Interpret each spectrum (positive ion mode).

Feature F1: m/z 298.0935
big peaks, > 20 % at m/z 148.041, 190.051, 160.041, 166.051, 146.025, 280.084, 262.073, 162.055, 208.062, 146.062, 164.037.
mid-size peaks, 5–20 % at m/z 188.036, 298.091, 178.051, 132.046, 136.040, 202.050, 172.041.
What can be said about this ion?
The ion is C13H16NO7+. Eluted at 0.3 min.

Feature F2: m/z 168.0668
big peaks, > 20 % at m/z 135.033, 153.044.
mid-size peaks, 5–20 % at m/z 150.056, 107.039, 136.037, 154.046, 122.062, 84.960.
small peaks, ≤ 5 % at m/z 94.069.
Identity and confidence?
Likely formula C8H9NO3 ([M+H]+, ion C8H10NO3+). Eluted at 0.4 min.
Possible structures for C8H9NO3 [M+H]+ (probability): 3-amino-2-methoxybenzoic acid, COc1c(N)cccc1C(=O)O: 7% | 2-Amino-3-methoxybenzoic acid, COc1cccc(C(=O)O)c1N: 3% | not listed: 90%

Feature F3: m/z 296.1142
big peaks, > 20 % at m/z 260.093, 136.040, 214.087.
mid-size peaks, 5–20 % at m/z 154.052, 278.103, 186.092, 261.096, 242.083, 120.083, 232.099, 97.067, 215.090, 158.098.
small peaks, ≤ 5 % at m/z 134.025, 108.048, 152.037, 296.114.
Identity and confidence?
Likely formula C14H17NO6 ([M+H]+, ion C14H18NO6+). Eluted at 0.6 min.
Possible structures for C14H17NO6 [M+H]+ (probability): O=C(O)CCCCCC(=O)Nc1ccc(O)c(C(=O)O)c1 (in silico): 21% | not listed: 79%

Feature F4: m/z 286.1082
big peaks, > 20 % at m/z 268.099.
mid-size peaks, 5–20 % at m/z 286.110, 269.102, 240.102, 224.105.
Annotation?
Likely formula C16H15NO4 ([M+H]+, ion C16H16NO4+). Eluted at 1.2 min.
Possible structures for C16H15NO4 [M+H]+ (probability): Coumarin 343, O=C(O)c1cc2cc3c4c(c2oc1=O)CCCN4CCC3: 38% | Colletopyrandione, Cc1oc(=O)c(C2=Nc3ccccc3C2(C)O)c(O)c1C: 3% | not listed: 59%

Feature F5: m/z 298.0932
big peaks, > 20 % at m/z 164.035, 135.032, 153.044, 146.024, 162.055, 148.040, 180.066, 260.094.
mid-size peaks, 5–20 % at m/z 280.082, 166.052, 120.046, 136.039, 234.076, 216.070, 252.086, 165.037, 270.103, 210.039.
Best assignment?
Likely formula C13H15NO7 ([M+H]+, ion C13H16NO7+). Eluted at 1.2 min.

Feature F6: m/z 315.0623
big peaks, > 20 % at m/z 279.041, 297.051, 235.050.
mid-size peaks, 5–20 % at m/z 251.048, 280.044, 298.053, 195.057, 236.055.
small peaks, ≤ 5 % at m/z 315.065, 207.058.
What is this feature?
Likely formula C15H10N2O6 ([M+H]+, ion C15H11N2O6+). Eluted at 1.4 min.

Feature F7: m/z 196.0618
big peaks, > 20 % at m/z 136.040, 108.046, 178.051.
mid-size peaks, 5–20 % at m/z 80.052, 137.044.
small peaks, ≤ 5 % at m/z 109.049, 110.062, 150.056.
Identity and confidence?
The ion is C9H10NO4+. Likely class: Benzene and substituted derivatives. Eluted at 1.6 min.

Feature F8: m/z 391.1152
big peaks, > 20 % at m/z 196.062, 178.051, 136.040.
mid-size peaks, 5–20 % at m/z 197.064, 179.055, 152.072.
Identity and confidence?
The ion is C18H19N2O8+. Eluted at 1.6 min.

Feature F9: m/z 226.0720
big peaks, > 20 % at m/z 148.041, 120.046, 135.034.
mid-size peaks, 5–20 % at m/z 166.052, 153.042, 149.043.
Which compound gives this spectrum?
Likely formula C10H11NO5 ([M+H]+, ion C10H12NO5+). Eluted at 2.5 min.
Possible structures for C10H11NO5 [M+H]+ (probability): O=C(O)CCNc1cc(C(=O)O)ccc1O (in silico): 17% | not listed: 83%

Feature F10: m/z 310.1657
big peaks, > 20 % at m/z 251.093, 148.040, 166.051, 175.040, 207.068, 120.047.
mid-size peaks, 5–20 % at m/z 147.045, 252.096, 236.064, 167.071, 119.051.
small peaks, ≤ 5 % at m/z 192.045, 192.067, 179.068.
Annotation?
The ion is C16H24NO5+. Eluted at 2.7 min.

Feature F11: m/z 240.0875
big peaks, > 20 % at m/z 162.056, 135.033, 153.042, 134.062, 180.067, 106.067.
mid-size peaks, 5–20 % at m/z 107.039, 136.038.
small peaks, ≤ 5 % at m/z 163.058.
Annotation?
Likely formula C11H13NO5 ([M+H]+, ion C11H14NO5+). Likely class: Carboxylic acids and derivatives. Eluted at 3.0 min.

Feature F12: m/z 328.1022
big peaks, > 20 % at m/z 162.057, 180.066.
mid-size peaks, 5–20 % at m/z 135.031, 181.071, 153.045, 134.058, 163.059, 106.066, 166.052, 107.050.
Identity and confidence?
Likely formula C14H17NO8 ([M+H]+, ion C14H18NO8+). Eluted at 3.0 min.

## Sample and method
Species: Homo sapiens
Mass spectrometer: impact
This injection: material: feces; treatment: surgery (ileocolonic resection or colectomy); clinical group: Crohn's disease
Study: SEED Grants - IBD Fecal
